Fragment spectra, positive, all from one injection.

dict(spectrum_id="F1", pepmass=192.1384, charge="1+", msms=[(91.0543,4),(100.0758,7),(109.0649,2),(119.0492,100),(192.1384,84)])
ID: The ion is C12H18NO+. Likely class: Benzene and substituted derivatives. Estimated probability 1.00. Observed at 7.3 min.
Assigned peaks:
  192.1384 precursor
  119.0492 C8H7O+
  100.0758 C5H10NO+

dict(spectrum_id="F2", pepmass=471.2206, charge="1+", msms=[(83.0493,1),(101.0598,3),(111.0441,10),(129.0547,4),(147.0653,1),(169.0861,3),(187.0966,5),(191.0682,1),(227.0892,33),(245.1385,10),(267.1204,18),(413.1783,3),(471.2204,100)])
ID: Likely formula C21H36O10 ([M+Na]+, ion C21H36NaO10+). Estimated probability 0.99. Observed at 7.3 min.
Assigned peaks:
  471.2204 precursor
  413.1783 C18H30NaO9+
  267.1204 C12H20NaO5+
  245.1385 C12H21O5+
  227.0892 C9H16NaO5+
  187.0966 C9H15O4+
  169.0861 C9H13O3+
  129.0547 C6H9O3+
  111.0441 C6H7O2+
  101.0598 C5H9O2+
  83.0493 C5H7O+

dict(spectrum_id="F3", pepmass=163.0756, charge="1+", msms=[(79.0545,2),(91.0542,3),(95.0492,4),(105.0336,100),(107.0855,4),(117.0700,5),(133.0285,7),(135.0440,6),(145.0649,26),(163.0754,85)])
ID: The ion is C10H11O2+. Estimated probability 1.00. Observed at 7.5 min.
Assigned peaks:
  163.0754 precursor
  145.0649 C10H9O+
  135.0440 C8H7O2+
  133.0285 C8H5O2+
  117.0700 C9H9+
  107.0855 C8H11+
  105.0336 C7H5O+
  95.0492 C6H7O+

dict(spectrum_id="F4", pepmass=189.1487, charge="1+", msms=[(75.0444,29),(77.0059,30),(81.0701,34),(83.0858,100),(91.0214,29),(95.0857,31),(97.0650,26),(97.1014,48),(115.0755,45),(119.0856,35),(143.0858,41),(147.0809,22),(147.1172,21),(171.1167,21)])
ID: Likely formula C10H20O3 ([M+H]+, ion C10H21O3+). Estimated probability 0.94. Observed at 7.4 min.
Assigned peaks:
  119.0856 C9H11+
  115.0755 C6H11O2+
  97.1014 C7H13+
  97.0650 C6H9O+
  95.0857 C7H11+
  83.0858 C6H11+
  81.0701 C6H9+
  75.0444 C3H7O2+

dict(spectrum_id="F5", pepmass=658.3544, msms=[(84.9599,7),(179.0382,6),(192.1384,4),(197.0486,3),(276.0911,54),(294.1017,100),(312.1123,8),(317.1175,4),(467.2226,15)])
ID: Unassigned. Observed at 7.8 min.

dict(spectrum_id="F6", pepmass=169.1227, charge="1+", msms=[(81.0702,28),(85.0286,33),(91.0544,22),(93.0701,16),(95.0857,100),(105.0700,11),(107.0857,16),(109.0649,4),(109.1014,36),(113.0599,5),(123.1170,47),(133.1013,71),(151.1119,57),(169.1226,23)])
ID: The ion is C10H17O2+. Likely class: Lactones. Estimated probability 1.00. Observed at 7.7 min.
Assigned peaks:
  169.1226 precursor
  151.1119 C10H15O+
  133.1013 C10H13+
  123.1170 C9H15+
  113.0599 C6H9O2+
  109.1014 C8H13+
  109.0649 C7H9O+
  107.0857 C8H11+
  105.0700 C8H9+
  95.0857 C7H11+
  93.0701 C7H9+
  91.0544 C7H7+
  85.0286 C4H5O2+
  81.0702 C6H9+

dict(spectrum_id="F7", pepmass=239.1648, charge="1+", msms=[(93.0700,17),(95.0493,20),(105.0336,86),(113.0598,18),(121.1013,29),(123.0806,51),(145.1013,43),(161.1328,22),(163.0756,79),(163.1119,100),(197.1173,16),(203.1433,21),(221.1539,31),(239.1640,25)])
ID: The ion is C14H23O3+. Estimated probability 1.00. Observed at 7.6 min.
Assigned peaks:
  239.1640 precursor
  221.1539 C14H21O2+
  203.1433 C14H19O+
  197.1173 C11H17O3+
  163.1119 C11H15O+
  161.1328 C12H17+
  145.1013 C11H13+
  123.0806 C8H11O+
  121.1013 C9H13+
  113.0598 C6H9O2+
  105.0336 C7H5O+
  95.0493 C6H7O+
  93.0700 C7H9+

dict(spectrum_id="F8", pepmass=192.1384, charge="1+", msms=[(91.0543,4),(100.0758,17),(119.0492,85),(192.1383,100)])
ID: [M+H]+ of C12H17NO: DEET, CCN(CC)C(=O)c1cccc(C)c1. Likely class: Benzene and substituted derivatives. Estimated probability 0.94. Observed at 7.4 min.
Assigned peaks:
  192.1383 precursor
  119.0492 C8H7O+
  100.0758 C5H10NO+
  91.0543 C7H7+
Candidates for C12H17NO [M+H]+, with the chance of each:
  DEET, CCN(CC)C(=O)c1cccc(C)c1, p=0.94
  none of these, p=0.06

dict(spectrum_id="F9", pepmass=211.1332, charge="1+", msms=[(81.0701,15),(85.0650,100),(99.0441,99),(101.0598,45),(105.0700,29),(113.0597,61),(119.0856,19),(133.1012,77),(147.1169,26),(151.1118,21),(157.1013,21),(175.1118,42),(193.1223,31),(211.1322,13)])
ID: The ion is C12H19O3+. Estimated probability 1.00. Observed at 7.5 min.
Assigned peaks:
  211.1322 precursor
  193.1223 C12H17O2+
  175.1118 C12H15O+
  157.1013 C12H13+
  151.1118 C10H15O+
  147.1169 C11H15+
  133.1012 C10H13+
  119.0856 C9H11+
  113.0597 C6H9O2+
  105.0700 C8H9+
  101.0598 C5H9O2+
  99.0441 C5H7O2+
  85.0650 C5H9O+
  81.0701 C6H9+

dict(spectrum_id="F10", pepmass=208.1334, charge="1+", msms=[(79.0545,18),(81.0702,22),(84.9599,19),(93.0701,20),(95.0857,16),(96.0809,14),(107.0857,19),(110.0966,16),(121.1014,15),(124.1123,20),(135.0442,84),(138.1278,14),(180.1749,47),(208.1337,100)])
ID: The ion is C12H18NO2+. Likely class: Benzene and substituted derivatives. Estimated probability 1.00. Observed at 7.4 min.
Assigned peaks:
  208.1337 precursor
  138.1278 C9H16N+
  135.0442 C8H7O2+
  124.1123 C8H14N+
  121.1014 C9H13+
  110.0966 C7H12N+
  107.0857 C8H11+
  96.0809 C6H10N+
  95.0857 C7H11+
  93.0701 C7H9+
  81.0702 C6H9+
  79.0545 C6H7+

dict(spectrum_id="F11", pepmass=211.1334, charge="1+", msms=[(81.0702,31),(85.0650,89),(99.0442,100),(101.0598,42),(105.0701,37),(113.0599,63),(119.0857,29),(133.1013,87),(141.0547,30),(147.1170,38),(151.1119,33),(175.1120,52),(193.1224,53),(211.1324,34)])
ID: The ion is C12H19O3+. Estimated probability 1.00. Observed at 7.6 min.
Assigned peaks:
  211.1324 precursor
  193.1224 C12H17O2+
  175.1120 C12H15O+
  151.1119 C10H15O+
  147.1170 C11H15+
  141.0547 C7H9O3+
  133.1013 C10H13+
  119.0857 C9H11+
  113.0599 C6H9O2+
  105.0701 C8H9+
  101.0598 C5H9O2+
  99.0442 C5H7O2+
  85.0650 C5H9O+
  81.0702 C6H9+

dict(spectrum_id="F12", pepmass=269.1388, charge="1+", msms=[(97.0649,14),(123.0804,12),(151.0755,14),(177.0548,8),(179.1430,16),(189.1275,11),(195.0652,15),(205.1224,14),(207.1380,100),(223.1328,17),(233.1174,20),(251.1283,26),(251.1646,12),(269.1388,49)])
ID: The ion is C14H21O5+. Estimated probability 0.98. Observed at 7.4 min.
Assigned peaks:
  269.1388 precursor
  251.1283 C14H19O4+
  233.1174 C14H17O3+
  223.1328 C13H19O3+
  207.1380 C13H19O2+
  205.1224 C13H17O2+
  195.0652 C10H11O4+
  189.1275 C13H17O+
  179.1430 C12H19O+
  151.0755 C9H11O2+
  123.0804 C8H11O+
  97.0649 C6H9O+

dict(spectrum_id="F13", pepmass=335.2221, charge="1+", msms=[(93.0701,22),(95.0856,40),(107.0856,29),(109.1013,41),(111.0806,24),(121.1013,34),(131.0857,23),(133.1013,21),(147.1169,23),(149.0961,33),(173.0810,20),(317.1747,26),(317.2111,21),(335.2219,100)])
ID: The ion is C20H31O4+. Estimated probability 1.00. Observed at 7.5 min.
Assigned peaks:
  335.2219 precursor
  317.2111 C20H29O3+
  173.0810 C8H13O4+
  149.0961 C10H13O+
  147.1169 C11H15+
  133.1013 C10H13+
  131.0857 C10H11+
  121.1013 C9H13+
  111.0806 C7H11O+
  109.1013 C8H13+
  107.0856 C8H11+
  95.0856 C7H11+
  93.0701 C7H9+

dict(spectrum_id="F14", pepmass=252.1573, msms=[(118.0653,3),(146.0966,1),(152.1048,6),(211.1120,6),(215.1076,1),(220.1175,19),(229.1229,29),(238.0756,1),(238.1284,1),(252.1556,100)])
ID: Unknown. Observed at 7.8 min.

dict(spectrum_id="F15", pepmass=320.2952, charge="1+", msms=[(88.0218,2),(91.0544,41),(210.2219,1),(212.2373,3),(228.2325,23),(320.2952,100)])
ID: Likely formula C21H38NO ([M]+, ion C21H38NO+). Likely class: Benzene and substituted derivatives. Estimated probability 0.92. Observed at 7.8 min.
Assigned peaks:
  320.2952 precursor
  228.2325 C14H30NO+
  212.2373 C14H30N+
  91.0544 C7H7+
Candidates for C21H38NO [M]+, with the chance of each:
  benzyl-(12-hydroxydodecyl)-dimethylazanium, C[N+](C)(CCCCCCCCCCCCO)Cc1ccccc1, p=0.48
  benzyl-(2-hydroxydodecyl)-dimethylazanium, CCCCCCCCCCC(O)C[N+](C)(C)Cc1ccccc1, p=0.12
  benzyl-(11-hydroxydodecyl)-dimethylazanium, CC(O)CCCCCCCCCC[N+](C)(C)Cc1ccccc1, p=0.10
  none of these, p=0.30

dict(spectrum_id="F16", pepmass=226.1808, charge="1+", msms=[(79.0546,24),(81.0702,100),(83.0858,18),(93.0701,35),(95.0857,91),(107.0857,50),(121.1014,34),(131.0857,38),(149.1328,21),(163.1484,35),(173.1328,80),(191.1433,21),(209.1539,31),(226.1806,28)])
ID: The ion is C13H24NO2+. Estimated probability 1.00. Observed at 7.7 min.
Assigned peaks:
  226.1806 precursor
  209.1539 C13H21O2+
  191.1433 C13H19O+
  173.1328 C13H17+
  163.1484 C12H19+
  149.1328 C11H17+
  131.0857 C10H11+
  121.1014 C9H13+
  107.0857 C8H11+
  95.0857 C7H11+
  93.0701 C7H9+
  83.0858 C6H11+
  81.0702 C6H9+
  79.0546 C6H7+

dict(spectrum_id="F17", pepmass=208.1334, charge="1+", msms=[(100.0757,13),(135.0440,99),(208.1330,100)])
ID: The ion is C12H18NO2+. Estimated probability 1.00. Observed at 7.3 min.
Assigned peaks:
  208.1330 precursor
  135.0440 C8H7O2+
  100.0757 C5H10NO+

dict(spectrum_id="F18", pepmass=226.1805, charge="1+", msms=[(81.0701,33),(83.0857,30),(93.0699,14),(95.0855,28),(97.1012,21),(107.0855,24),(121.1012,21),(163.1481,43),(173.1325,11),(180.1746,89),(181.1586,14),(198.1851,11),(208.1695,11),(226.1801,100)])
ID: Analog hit: Brassylic acid | O=C(O)CCCCCCCCCCCC(=O)O | [M+H-H2O]+ | delta -0.9840 | +HN -O. That gives C13H24NO2+. Suggests O replaced by NH (such as acid to amide). The link is tentative. Observed at 7.4 min.
Assigned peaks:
  226.1801 precursor
  208.1695 C13H22NO+
  181.1586 C12H21O+
  180.1746 C12H22N+
  173.1325 C13H17+
  163.1481 C12H19+
  121.1012 C9H13+
  107.0855 C8H11+
  97.1012 C7H13+
  95.0855 C7H11+
  93.0699 C7H9+
  83.0857 C6H11+
  81.0701 C6H9+

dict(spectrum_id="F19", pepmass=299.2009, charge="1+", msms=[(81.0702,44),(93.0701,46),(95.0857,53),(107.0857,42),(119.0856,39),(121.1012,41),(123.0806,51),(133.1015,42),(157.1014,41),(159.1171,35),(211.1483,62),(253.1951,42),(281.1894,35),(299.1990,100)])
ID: Unknown. Observed at 7.5 min.

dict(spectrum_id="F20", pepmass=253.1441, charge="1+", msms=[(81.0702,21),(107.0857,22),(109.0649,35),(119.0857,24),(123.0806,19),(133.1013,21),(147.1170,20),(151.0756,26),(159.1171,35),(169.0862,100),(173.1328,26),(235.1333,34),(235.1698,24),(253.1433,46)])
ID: The ion is C14H21O4+. Estimated probability 0.98. Observed at 7.7 min.
Assigned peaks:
  253.1433 precursor
  235.1333 C14H19O3+
  173.1328 C13H17+
  169.0862 C9H13O3+
  159.1171 C12H15+
  151.0756 C9H11O2+
  147.1170 C11H15+
  133.1013 C10H13+
  123.0806 C8H11O+
  119.0857 C9H11+
  109.0649 C7H9O+
  107.0857 C8H11+
  81.0702 C6H9+

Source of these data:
Source given for the study: environmental samples
Acquired on: Q Exactive
Preparation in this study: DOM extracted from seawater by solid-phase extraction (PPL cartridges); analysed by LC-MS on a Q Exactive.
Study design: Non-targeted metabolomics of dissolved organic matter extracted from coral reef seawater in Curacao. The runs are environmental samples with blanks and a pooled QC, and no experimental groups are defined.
Run details: setting: coral reef; method: Q Exactive LC-MS; extract: solid-phase extraction (PPL); material: coral reef seawater dissolved organic matter
Data set: DOM - Curacao Coral Reef
Keywords: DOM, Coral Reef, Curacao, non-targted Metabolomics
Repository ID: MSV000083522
